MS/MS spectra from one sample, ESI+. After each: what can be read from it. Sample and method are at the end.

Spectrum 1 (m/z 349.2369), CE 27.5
67.055 (30) [C5H7+], 79.055 (28) [C6H7+], 81.070 (33) [C6H9+], 91.055 (26) [C7H7+], 93.070 (32) [C7H9+], 95.086 (23) [C7H11+], 105.070 (30) [C8H9+], 107.086 (21) [C8H11+], 275.200 (100) [C18H27O2+ (C3H6O2 lost)], 349.237 (30) [precursor]
-> Ion formula C21H33O4+; adduct and structure open.
Candidates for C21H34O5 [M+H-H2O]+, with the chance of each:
38% CCC=CCC1C(=O)C=CC1CCCCCCCC(=O)OCC(O)CO
62% something else

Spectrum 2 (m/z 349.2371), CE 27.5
57.034 (45) [C3H5O+], 67.055 (45) [C5H7+], 79.055 (55) [C6H7+], 81.071 (51) [C6H9+], 91.055 (67) [C7H7+], 93.070 (52) [C7H9+], 105.070 (54) [C8H9+], 119.086 (38) [C9H11+], 219.174 (100) [C15H23O+], 349.237 (46) [precursor]
-> Ion formula C21H33O4+; adduct and structure open.

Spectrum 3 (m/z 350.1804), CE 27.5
67.055 (17) [C5H7+], 79.055 (10) [C6H7+], 81.070 (7) [C6H9+], 91.055 (10) [C7H7+], 107.086 (100) [C8H11+], 109.101 (9) [C8H13+], 111.044 (11) [C6H7O2+], 125.096 (18) [C8H13O+], 135.080 (9) [C9H11O+], 153.091 (47) [C9H13O2+]
-> C15H28NO8+; most likely C15H24O8 as [M+NH4]+. No structure assigned.

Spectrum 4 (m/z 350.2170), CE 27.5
81.071 (28) [C6H9+], 93.070 (62) [C7H9+], 95.086 (35) [C7H11+], 97.065 (31) [C6H9O+], 105.070 (32) [C8H9+], 107.086 (69) [C8H11+], 109.101 (49) [C8H13+], 135.117 (100) [C10H15+], 153.127 (44) [C10H17O+], 171.138 (39) [C10H19O2+]
-> Ion formula C16H32NO7+; adduct and structure open.

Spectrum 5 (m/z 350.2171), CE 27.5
69.071 (32) [C5H9+], 71.050 (31) [C4H7O+], 81.070 (80) [C6H9+], 91.055 (37) [C7H7+], 93.070 (66) [C7H9+], 95.086 (32) [C7H11+], 107.086 (65) [C8H11+], 120.081 (49), 135.117 (79) [C10H15+], 153.127 (100) [C10H17O+]
-> Ion formula C16H32NO7+; adduct and structure open.

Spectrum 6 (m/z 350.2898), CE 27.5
60.045 (100) [C2H6NO+], 67.055 (13) [C5H7+], 79.055 (10) [C6H7+], 81.070 (16) [C6H9+], 95.086 (13) [C7H11+], 105.070 (13) [C8H9+], 296.258 (13) [C18H34NO2+ (3 H2O lost)], 314.268 (13) [C18H36NO3+ (2 H2O lost)], 332.279 (42) [C18H38NO4+ (H2O lost)], 350.290 (54) [precursor]
-> C18H40NO5+; most likely C18H39NO5 as [M+H]+. No structure assigned.

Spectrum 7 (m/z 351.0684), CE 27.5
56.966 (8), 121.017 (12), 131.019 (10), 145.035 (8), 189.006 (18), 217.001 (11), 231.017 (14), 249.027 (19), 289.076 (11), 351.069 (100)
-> Unknown.

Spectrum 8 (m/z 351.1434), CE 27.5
69.034 (16) [C4H5O+], 85.029 (73) [C4H5O2+], 97.029 (9) [C5H5O2+], 127.039 (15) [C6H7O3+], 145.028 (21) [C9H5O2+], 160.052 (53) [C10H8O2+•], 161.060 (39) [C10H9O2+], 174.067 (14) [C11H10O2+•], 177.054 (26) [C10H9O3+], 189.091 (100) [C12H13O2+]
-> C18H23O7+; most likely C18H22O7 as [M+H]+. No structure assigned.

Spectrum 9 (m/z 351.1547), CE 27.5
189.091 (13) [C12H13O2+], 201.102 (11) [C12H13N2O+], 213.102 (9) [C13H13N2O+], 215.118 (20) [C13H15N2O+], 219.113 (9) [C12H15N2O2+], 242.105 (13) [C14H14N2O2+•], 297.123 (8) [C17H17N2O3+ (3 H2O lost)], 315.133 (19) [C17H19N2O4+ (2 H2O lost)], 333.145 (19) [C17H21N2O5+ (H2O lost)], 351.155 (100) [precursor]
-> C17H23N2O6+; most likely C17H22N2O6 as [M+H]+. No structure assigned.

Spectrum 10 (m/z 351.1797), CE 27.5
55.019 (7) [C3H3O+], 69.071 (5) [C5H9+], 81.070 (5) [C6H9+], 91.055 (16) [C7H7+], 95.086 (4), 97.029 (5) [C5H5O2+], 97.065 (10) [C6H9O+], 127.075 (7) [C7H11O2+], 147.080 (100) [C10H11O+], 169.086 (6) [C9H13O3+]
-> Ion formula C19H27O6+; adduct and structure open.

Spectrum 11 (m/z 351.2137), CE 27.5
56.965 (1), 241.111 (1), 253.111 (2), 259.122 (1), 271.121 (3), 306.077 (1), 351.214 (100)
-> No confident match or formula.

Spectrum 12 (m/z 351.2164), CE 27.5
67.055 (22) [C5H7+], 79.055 (27) [C6H7+], 81.070 (54) [C6H9+], 91.055 (18) [C7H7+], 93.070 (28) [C7H9+], 95.086 (20) [C7H11+], 119.086 (21) [C9H11+], 137.060 (100) [C8H9O2+], 259.206 (21) [C18H27O+ (C2H4O4 lost)], 277.180 (38) [C17H25O3+ (C3H6O2 lost)]
-> Ion formula C20H31O5+; adduct and structure open.

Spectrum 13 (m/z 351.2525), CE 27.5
67.055 (100) [C5H7+], 71.086 (90) [C5H11+], 79.055 (73) [C6H7+], 81.070 (76) [C6H9+], 91.055 (46) [C7H7+], 93.070 (67) [C7H9+], 95.086 (48) [C7H11+], 99.081 (74) [C6H11O+], 277.216 (56) [C18H29O2+ (C3H6O2 lost)], 351.252 (68) [precursor]
-> Ion formula C21H35O4+; adduct and structure open.

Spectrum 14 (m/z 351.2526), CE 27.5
67.055 (63) [C5H7+], 71.086 (100) [C5H11+], 79.055 (54) [C6H7+], 81.070 (67) [C6H9+], 91.055 (62) [C7H7+], 93.070 (66) [C7H9+], 99.081 (81) [C6H11O+], 105.070 (49) [C8H9+], 259.206 (58) [C18H27O+ (C3H8O3 lost)], 351.252 (69) [precursor]
-> Ion formula C21H35O4+; adduct and structure open.

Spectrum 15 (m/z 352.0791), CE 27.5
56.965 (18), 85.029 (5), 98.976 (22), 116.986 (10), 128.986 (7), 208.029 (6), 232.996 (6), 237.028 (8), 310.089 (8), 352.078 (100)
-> Not annotated.

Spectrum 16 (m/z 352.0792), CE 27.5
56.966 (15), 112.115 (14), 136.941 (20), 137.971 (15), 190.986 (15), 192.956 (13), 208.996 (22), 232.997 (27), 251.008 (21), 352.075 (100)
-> No annotation.

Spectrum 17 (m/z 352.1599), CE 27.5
67.055 (19) [C5H7+], 85.029 (6) [C4H5O2+], 95.050 (19) [C6H7O+], 113.060 (5) [C6H9O2+], 127.075 (6) [C7H11O2+], 133.049 (5) [C5H9O4+], 141.055 (100) [C7H9O3+], 155.070 (77) [C8H11O3+], 159.065 (4), 173.081 (15) [C8H13O4+]
-> C14H26NO9+; most likely C14H22O9 as [M+NH4]+. No structure assigned.

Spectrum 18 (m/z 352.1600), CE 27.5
67.055 (8) [C5H7+], 85.029 (3), 85.065 (1), 95.050 (10) [C6H7O+], 113.060 (4), 141.054 (100) [C7H9O3+], 142.058 (3), 155.070 (11) [C8H11O3+], 159.065 (4), 173.081 (7) [C8H13O4+]
-> C14H26NO9+; most likely C14H22O9 as [M+NH4]+. No structure assigned.

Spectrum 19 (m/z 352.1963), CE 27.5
67.055 (35) [C5H7+], 69.034 (9) [C4H5O+], 81.071 (11) [C6H9+], 85.029 (14) [C4H5O2+], 93.070 (8) [C7H9+], 95.086 (11) [C7H11+], 109.101 (100) [C8H13+], 137.096 (45) [C9H13O+], 155.106 (63) [C9H15O2+], 173.117 (56) [C9H17O3+]
-> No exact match. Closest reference: [(2S,3R,4S,5S,6R)-3,4,5-trihydroxy-6-(hydroxymethyl)oxan-2-yl] (2E,6E)-8-hydroxy-2,6-dimethylocta-2,6-dienoate, CC(=CCO)CCC=C(C)C(=O)OC1OC(CO)C(O)C(O)C1O ([M+NH4]+ 364.1966), shifted by -12.0000 (-C). 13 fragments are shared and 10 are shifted. Formula C15H26O8, [M+NH4]+. The scaffold is a hypothesis.

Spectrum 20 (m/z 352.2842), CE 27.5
67.055 (50) [C5H7+], 70.066 (73) [C4H8N+], 79.055 (43) [C6H7+], 81.070 (46) [C6H9+], 93.070 (41) [C7H9+], 95.086 (40) [C7H11+], 166.159 (47) [C11H20N+], 212.165 (47) [C12H22NO2+], 252.196 (59) [C15H26NO2+], 352.284 (100) [precursor]
-> Ion formula C21H38NO3+; adduct and structure open.

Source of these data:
Study organism: Clematis chinensis
Mass spectrometer: Q Exactive
Data set: Reference metabolome of Clematis chinensis, several tissues, redundant spectra removed
